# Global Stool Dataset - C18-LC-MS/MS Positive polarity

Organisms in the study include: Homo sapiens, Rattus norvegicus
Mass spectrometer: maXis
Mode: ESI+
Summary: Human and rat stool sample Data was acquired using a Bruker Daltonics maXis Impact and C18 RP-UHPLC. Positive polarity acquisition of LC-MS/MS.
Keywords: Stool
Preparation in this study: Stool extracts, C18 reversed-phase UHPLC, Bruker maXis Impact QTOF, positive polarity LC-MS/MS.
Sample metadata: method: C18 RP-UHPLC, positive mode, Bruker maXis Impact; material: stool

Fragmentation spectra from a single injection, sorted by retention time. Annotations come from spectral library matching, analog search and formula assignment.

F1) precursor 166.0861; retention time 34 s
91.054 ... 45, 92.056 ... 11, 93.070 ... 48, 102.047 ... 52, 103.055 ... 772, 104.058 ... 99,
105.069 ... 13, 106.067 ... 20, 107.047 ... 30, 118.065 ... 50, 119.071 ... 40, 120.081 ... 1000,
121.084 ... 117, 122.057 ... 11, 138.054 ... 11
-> Phenylalanine, C9H11NO2, [M+H]+, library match (level 2). SMILES NC(Cc1ccccc1)C(=O)O.
Assigned peaks: m/z 120.081 C8H10N+ phenylalanine immonium; m/z 118.065 C8H8N+; m/z 103.055 C8H7+; m/z 93.070 C7H9+ (piece *Cc1ccccc1); m/z 91.054 C7H7+ benzyl/tropylium

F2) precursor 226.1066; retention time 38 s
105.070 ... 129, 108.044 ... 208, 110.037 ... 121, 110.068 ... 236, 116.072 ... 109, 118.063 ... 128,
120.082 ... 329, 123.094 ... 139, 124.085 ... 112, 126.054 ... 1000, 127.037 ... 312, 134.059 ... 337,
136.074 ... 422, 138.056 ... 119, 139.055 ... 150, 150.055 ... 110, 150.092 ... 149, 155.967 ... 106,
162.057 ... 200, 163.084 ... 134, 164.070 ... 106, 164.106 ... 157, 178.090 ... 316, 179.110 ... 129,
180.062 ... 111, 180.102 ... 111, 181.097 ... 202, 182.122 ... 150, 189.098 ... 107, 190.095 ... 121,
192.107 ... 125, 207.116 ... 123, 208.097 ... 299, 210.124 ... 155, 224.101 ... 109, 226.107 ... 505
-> Likely formula C11H15NO4 ([M+H]+, ion C11H16NO4+).
Assigned peaks: m/z 208.097 C11H14NO3+; m/z 180.102 C10H14NO2+; m/z 164.106 C10H14NO+; m/z 164.070 C9H10NO2+; m/z 150.055 C8H8NO2+; m/z 138.056 C7H8NO2+; m/z 136.074 C8H10NO+; m/z 134.059 C8H8NO+; m/z 127.037 C6H7O3+; m/z 126.054 C6H8NO2+; m/z 120.082 C8H10N+; m/z 118.063 C8H8N+; m/z 108.044 C6H6NO+; m/z 105.070 C8H9+

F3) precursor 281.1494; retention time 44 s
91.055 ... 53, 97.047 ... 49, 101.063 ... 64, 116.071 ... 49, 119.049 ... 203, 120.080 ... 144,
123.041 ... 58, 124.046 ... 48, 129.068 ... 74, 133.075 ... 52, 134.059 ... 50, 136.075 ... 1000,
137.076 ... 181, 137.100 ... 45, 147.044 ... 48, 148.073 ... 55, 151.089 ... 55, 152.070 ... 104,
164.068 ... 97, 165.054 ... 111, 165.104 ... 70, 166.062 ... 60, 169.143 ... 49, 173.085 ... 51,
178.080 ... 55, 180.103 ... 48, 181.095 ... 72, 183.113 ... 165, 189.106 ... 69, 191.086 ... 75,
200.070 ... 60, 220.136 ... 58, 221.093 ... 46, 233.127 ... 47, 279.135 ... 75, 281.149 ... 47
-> Likely formula C14H20N2O4 ([M+H]+, ion C14H21N2O4+).
Assigned peaks: m/z 281.149 C14H21N2O4+ precursor; m/z 233.127 C13H17N2O2+; m/z 221.093 C11H13N2O3+; m/z 200.070 C12H10NO2+; m/z 183.113 C9H15N2O2+; m/z 165.054 C9H9O3+; m/z 152.070 C8H10NO2+; m/z 147.044 C9H7O2+; m/z 136.075 C8H10NO+; m/z 134.059 C8H8NO+; m/z 133.075 C8H9N2+; m/z 129.068 C10H9+; m/z 123.041 C2H7N2O4+; m/z 120.080 C8H10N+; m/z 119.049 C8H7O+; m/z 116.071 C5H10NO2+; m/z 91.055 C7H7+
Chance of each structure: 0.05 CCC=CC(=O)NC(Cc1ccc(O)cc1)C(=O)O as [M+NH4]+; 0.04 2-(butylcarbamoylamino)-3-(4-hydroxyphenyl)propanoic acid, CCCCNC(=O)NC(Cc1ccc(O)cc1)C(=O)O as [M+H]+; 0.04 CC(C)CNC(=O)NC(Cc1ccc(O)cc1)C(=O)O as [M+H]+; 0.03 CCC(C)NC(=O)NC(Cc1ccc(O)cc1)C(=O)O as [M+H]+; 0.84 something else

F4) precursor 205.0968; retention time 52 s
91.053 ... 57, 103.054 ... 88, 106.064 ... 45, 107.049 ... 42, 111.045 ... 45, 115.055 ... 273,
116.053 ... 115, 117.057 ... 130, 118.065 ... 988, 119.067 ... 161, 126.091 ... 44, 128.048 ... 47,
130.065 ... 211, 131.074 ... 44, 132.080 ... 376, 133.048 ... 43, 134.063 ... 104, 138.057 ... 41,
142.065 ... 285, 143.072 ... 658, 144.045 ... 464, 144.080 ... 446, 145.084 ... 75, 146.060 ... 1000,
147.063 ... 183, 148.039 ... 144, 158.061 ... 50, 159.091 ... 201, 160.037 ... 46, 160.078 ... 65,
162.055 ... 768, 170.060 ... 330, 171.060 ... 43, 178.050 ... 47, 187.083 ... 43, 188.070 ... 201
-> Tentative: Tryptophan (C11H12N2O2, [M+H]+), NC(Cc1c[nH]c2ccccc12)C(=O)O, or a close isomer.
Assigned peaks: m/z 188.070 C11H10NO2+; m/z 170.060 C11H8NO+; m/z 159.091 C10H11N2+; m/z 146.060 C9H8NO+; m/z 144.080 C10H10N+; m/z 142.065 C10H8N+; m/z 132.080 C9H10N+; m/z 130.065 C9H8N+; m/z 118.065 C8H8N+; m/z 115.055 C9H7+; m/z 91.053 C7H7+

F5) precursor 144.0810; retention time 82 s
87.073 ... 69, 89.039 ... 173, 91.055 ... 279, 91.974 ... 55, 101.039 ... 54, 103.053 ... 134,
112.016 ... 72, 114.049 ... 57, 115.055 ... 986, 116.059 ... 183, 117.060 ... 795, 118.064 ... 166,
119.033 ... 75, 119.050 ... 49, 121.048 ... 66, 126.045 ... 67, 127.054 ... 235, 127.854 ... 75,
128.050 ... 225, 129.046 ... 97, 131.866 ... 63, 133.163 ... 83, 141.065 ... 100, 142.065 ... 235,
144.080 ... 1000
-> The ion is C10H10N+. Class: Indoles and derivatives.
Assigned peaks: m/z 144.080 C10H10N+ precursor; m/z 128.050 C9H6N+; m/z 127.054 C10H7+; m/z 115.055 C9H7+; m/z 103.053 C8H7+; m/z 101.039 C8H5+; m/z 91.055 C7H7+; m/z 89.039 C7H5+

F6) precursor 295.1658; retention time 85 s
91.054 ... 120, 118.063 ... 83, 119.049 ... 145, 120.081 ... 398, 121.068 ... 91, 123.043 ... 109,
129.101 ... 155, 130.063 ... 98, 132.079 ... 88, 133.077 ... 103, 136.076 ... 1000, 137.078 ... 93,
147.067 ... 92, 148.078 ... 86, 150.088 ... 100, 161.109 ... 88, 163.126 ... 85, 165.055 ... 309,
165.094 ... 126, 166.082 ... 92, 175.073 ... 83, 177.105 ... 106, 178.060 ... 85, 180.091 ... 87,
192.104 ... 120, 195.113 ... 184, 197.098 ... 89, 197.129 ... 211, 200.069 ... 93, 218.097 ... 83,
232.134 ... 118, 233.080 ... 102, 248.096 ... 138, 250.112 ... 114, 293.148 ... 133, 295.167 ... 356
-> Likely formula C15H22N2O4 ([M+H]+, ion C15H23N2O4+).
Assigned peaks: m/z 295.167 C15H23N2O4+ precursor; m/z 232.134 C14H18NO2+; m/z 200.069 C12H10NO2+; m/z 197.129 C10H17N2O2+; m/z 195.113 C10H15N2O2+; m/z 165.055 C9H9O3+; m/z 136.076 C8H10NO+; m/z 132.079 C9H10N+; m/z 129.101 C6H13N2O+; m/z 123.043 C7H7O2+; m/z 120.081 C8H10N+; m/z 119.049 C8H7O+; m/z 91.054 C7H7+
Chance of each structure for C15H22N2O4 [M+H]+: 0.44 2-(6-aminohexanoylamino)-3-(4-hydroxyphenyl)propanoic acid, NCCCCCC(=O)NC(Cc1ccc(O)cc1)C(=O)O; 0.15 H-Leu-Tyr-OH, CC(C)CC(N)C(=O)NC(Cc1ccc(O)cc1)C(=O)O; 0.05 Ile-Tyr, CCC(C)C(N)C(=O)NC(Cc1ccc(O)cc1)C(=O)O; 0.04 H-Tyr-Ile-OH, CCC(C)C(NC(=O)C(N)Cc1ccc(O)cc1)C(=O)O; 0.04 CC(C)CC(N)C(=O)OC(=O)C(N)Cc1ccc(O)cc1; 0.28 something else

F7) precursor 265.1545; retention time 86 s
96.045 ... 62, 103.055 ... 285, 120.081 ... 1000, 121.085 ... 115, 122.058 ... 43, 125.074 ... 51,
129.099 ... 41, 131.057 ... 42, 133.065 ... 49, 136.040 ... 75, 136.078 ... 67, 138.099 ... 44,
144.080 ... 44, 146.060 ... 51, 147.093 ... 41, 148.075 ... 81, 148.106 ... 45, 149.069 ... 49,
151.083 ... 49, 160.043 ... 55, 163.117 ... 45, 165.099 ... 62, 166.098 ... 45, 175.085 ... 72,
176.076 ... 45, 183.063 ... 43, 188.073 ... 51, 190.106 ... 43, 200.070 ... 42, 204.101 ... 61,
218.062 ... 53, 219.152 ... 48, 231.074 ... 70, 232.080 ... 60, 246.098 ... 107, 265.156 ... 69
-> Likely formula C14H20N2O3 ([M+H]+, ion C14H21N2O3+).
Assigned peaks: m/z 265.156 C14H21N2O3+ precursor; m/z 204.101 C12H14NO2+; m/z 175.085 C10H11N2O+; m/z 148.075 C9H10NO+; m/z 147.093 C9H11N2+; m/z 146.060 C9H8NO+; m/z 144.080 C10H10N+; m/z 136.040 C7H6NO2+; m/z 133.065 C9H9O+; m/z 120.081 C8H10N+; m/z 103.055 C8H7+; m/z 96.045 C5H6NO+

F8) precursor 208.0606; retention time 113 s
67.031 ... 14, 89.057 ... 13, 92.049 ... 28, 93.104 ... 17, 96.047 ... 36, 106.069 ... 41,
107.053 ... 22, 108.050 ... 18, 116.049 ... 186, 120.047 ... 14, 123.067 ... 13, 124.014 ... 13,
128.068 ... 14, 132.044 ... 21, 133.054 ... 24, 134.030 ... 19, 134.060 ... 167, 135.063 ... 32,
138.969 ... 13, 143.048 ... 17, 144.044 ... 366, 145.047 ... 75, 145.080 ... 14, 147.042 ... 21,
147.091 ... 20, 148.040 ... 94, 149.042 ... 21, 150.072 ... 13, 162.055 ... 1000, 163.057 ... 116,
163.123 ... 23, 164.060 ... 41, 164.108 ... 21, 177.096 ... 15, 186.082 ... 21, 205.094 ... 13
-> Likely formula C10H9NO4 ([M+H]+, ion C10H10NO4+). Class: Indoles and derivatives.
Assigned peaks: m/z 162.055 C9H8NO2+; m/z 148.040 C8H6NO2+; m/z 144.044 C9H6NO+; m/z 134.060 C8H8NO+; m/z 116.049 C8H6N+
Chance of each structure for C10H9NO4 [M+H]+: 0.14 2-(7-hydroxy-2-oxo-1,3-dihydroindol-3-yl)acetic acid, O=C(O)CC1C(=O)Nc2c(O)cccc21; 0.05 2-(6-hydroxy-2-oxo-1,3-dihydroindol-3-yl)acetic acid, O=C(O)CC1C(=O)Nc2cc(O)ccc21; 0.03 2-(5-hydroxy-2-oxo-1,3-dihydroindol-3-yl)acetic acid, O=C(O)CC1C(=O)Nc2ccc(O)cc21 (in silico); 0.78 something else

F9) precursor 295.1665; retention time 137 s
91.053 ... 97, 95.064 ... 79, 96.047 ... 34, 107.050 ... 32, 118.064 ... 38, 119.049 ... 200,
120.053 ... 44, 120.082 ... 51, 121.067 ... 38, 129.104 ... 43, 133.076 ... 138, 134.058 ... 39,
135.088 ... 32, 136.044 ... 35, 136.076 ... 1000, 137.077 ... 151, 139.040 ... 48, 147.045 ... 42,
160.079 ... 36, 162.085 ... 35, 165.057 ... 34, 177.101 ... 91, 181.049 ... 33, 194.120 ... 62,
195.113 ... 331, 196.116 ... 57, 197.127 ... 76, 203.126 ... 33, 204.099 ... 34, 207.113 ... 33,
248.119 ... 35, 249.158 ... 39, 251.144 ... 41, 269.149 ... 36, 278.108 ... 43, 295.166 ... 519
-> Likely formula C15H22N2O4 ([M+H]+, ion C15H23N2O4+). Class: Carboxylic acids and derivatives.
Assigned peaks: m/z 295.166 C15H23N2O4+ precursor; m/z 197.127 C10H17N2O2+; m/z 195.113 C10H15N2O2+; m/z 177.101 C10H13N2O+; m/z 147.045 C9H7O2+; m/z 139.040 C7H7O3+; m/z 136.076 C8H10NO+; m/z 133.076 C8H9N2+; m/z 120.082 C8H10N+; m/z 119.049 C8H7O+; m/z 91.053 C7H7+
Chance of each structure for C15H22N2O4 [M+H]+: 0.08 H-Tyr-Ile-OH, CCC(C)C(NC(=O)C(N)Cc1ccc(O)cc1)C(=O)O; 0.08 2-(6-aminohexanoylamino)-3-(4-hydroxyphenyl)propanoic acid, NCCCCCC(=O)NC(Cc1ccc(O)cc1)C(=O)O; 0.04 H-Tyr-Leu-OH, CC(C)CC(NC(=O)C(N)Cc1ccc(O)cc1)C(=O)O; 0.80 something else

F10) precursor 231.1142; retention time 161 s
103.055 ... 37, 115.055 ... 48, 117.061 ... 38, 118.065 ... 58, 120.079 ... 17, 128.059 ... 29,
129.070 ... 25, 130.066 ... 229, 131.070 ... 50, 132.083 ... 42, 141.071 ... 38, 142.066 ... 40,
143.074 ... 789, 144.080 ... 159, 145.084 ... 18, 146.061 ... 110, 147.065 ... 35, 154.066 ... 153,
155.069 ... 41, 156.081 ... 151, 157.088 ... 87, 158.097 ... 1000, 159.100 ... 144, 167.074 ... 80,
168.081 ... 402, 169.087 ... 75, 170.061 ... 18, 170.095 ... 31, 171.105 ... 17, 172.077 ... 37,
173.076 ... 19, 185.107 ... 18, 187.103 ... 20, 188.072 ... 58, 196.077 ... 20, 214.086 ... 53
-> [M+H]+, C13H14N2O2, CC1NC(C(=O)O)Cc2c1[nH]c1ccccc21, Tetrahydroharman-3-carboxylic acid [level 2].
Assigned peaks: m/z 168.081 C12H10N+; m/z 158.097 C11H12N+; m/z 156.081 C11H10N+; m/z 142.066 C10H8N+; m/z 141.071 C11H9+; m/z 130.066 C9H8N+ indolylmethyl (quinolinium); m/z 129.070 C10H9+; m/z 118.065 C8H8N+

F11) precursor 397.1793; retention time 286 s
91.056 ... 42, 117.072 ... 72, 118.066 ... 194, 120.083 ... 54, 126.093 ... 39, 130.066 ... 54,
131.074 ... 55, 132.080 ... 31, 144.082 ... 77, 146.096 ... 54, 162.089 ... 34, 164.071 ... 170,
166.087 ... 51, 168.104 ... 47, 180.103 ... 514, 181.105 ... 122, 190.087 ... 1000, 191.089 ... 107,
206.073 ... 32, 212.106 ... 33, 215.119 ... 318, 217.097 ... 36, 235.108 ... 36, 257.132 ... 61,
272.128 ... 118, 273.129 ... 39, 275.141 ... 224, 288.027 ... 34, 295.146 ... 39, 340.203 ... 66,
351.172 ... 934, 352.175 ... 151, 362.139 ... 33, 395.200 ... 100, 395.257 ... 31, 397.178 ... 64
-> Benazeprilat, O=C(O)CN1C(=O)C(NC(CCc2ccccc2)C(=O)O)CCc2ccccc21 or a close isomer (C22H24N2O5, [M+H]+).
Assigned peaks: m/z 397.178 C22H25N2O5+ precursor; m/z 351.172 C21H23N2O3+; m/z 275.141 C20H19O+; m/z 272.128 C16H18NO3+; m/z 257.132 C20H17+; m/z 215.119 C13H15N2O+; m/z 190.087 C11H12NO2+; m/z 180.103 C10H14NO2+; m/z 166.087 C9H12NO2+; m/z 164.071 C9H10NO2+; m/z 146.096 C10H12N+; m/z 144.082 C10H10N+; m/z 130.066 C9H8N+
Chance of each structure for C22H24N2O5 [M+H]+: 0.93 Benazeprilat, O=C(O)CN1C(=O)C(NC(CCc2ccccc2)C(=O)O)CCc2ccccc21; 0.07 something else

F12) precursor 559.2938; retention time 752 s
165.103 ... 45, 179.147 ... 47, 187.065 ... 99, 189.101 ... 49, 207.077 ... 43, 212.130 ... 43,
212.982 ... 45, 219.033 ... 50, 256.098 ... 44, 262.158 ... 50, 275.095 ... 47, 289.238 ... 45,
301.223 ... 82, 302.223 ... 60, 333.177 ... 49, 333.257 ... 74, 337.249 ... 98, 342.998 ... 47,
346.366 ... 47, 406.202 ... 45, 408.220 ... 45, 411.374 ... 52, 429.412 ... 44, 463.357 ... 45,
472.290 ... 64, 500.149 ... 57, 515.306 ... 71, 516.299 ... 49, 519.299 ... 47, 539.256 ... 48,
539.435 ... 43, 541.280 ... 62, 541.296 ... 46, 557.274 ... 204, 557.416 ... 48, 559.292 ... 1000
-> C27H37F2N8O3+ fits the precursor and fragments; [M+H]+ of C27H36F2N8O3. Structure not assigned.
Assigned peaks: m/z 559.292 C27H37F2N8O3+ precursor; m/z 541.280 C27H35F2N8O2+; m/z 515.306 C26H37F2N8O+
